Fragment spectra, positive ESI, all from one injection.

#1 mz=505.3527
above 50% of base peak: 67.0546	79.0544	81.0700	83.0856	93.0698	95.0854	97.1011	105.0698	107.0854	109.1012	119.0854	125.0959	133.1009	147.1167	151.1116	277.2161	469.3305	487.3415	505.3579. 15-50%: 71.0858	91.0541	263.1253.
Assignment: Not annotated. tR 7.1 min.

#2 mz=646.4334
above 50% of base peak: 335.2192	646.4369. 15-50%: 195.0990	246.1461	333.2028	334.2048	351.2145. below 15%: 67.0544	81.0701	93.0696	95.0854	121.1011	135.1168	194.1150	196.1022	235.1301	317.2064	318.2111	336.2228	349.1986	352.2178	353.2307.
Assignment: Not annotated. tR 7.2 min.

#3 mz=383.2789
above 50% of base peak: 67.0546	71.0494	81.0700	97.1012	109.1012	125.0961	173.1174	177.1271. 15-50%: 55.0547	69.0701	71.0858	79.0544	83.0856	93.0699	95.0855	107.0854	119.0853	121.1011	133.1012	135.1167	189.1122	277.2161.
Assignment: Ion formula C22H39O5+; adduct and structure open. This ion alone may not settle the call. Confidence 0.97. tR 7.2 min.
Peak assignments: 55.0547 C4H7+ | 67.0546 C5H7+ | 69.0701 C5H9+ | 71.0494 C4H7O+ | 71.0858 C5H11+ | 79.0544 C6H7+ | 81.0700 C6H9+ | 83.0856 C6H11+ | 93.0699 C7H9+ | 95.0855 C7H11+ | 97.1012 C7H13+ | 107.0854 C8H11+ | 109.1012 C8H13+ | 119.0853 C9H11+ | 125.0961 C8H13O+ | 135.1167 C10H15+ | 173.1174 C9H17O3+ | 177.1271 C12H17O+ | 189.1122 C9H17O4+ | 277.2161 C18H29O2+

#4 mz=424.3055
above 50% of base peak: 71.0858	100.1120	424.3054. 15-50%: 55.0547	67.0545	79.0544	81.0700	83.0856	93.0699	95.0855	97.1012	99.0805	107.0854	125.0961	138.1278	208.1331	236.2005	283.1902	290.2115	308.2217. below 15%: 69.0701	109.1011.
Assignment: Tentative composition C24H42NO5+. Confidence 0.82. tR 7.2 min.
Peak assignments: 55.0547 C4H7+ | 67.0545 C5H7+ | 69.0701 C5H9+ | 71.0858 C5H11+ | 79.0544 C6H7+ | 81.0700 C6H9+ | 83.0856 C6H11+ | 93.0699 C7H9+ | 95.0855 C7H11+ | 97.1012 C7H13+ | 99.0805 C6H11O+ | 100.1120 C6H14N+ | 107.0854 C8H11+ | 109.1011 C8H13+ | 125.0961 C8H13O+ | 138.1278 C9H16N+ | 208.1331 C12H18NO2+ | 236.2005 C15H26NO+ | 283.1902 C16H27O4+ | 290.2115 C18H28NO2+ | 308.2217 C18H30NO3+ | 424.3054 C24H42NO5+ (precursor)

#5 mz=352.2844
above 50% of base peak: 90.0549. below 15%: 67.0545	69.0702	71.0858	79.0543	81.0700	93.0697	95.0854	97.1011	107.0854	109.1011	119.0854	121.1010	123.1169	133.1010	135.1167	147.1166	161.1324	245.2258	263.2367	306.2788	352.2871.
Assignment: C21H37NO3, seen as [M+H]+: FA 18:2 amide of alanine. tR 7.3 min.
Peak assignments: 67.0545 C5H7+ | 69.0702 C5H9+ | 71.0858 C5H11+ | 79.0543 C6H7+ | 81.0700 C6H9+ | 90.0549 C3H8NO2+ | 93.0697 C7H9+ | 95.0854 C7H11+ | 97.1011 C7H13+ | 107.0854 C8H11+ | 109.1011 C8H13+ | 119.0854 C9H11+ | 123.1169 C9H15+ | 135.1167 C10H15+ | 147.1166 C11H15+ | 161.1324 C12H17+ | 245.2258 C18H29+ | 263.2367 C18H31O+ | 352.2871 C21H38NO3+ (precursor)

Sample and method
Source given for the study: environmental samples
MS platform: Q Exactive
Preparation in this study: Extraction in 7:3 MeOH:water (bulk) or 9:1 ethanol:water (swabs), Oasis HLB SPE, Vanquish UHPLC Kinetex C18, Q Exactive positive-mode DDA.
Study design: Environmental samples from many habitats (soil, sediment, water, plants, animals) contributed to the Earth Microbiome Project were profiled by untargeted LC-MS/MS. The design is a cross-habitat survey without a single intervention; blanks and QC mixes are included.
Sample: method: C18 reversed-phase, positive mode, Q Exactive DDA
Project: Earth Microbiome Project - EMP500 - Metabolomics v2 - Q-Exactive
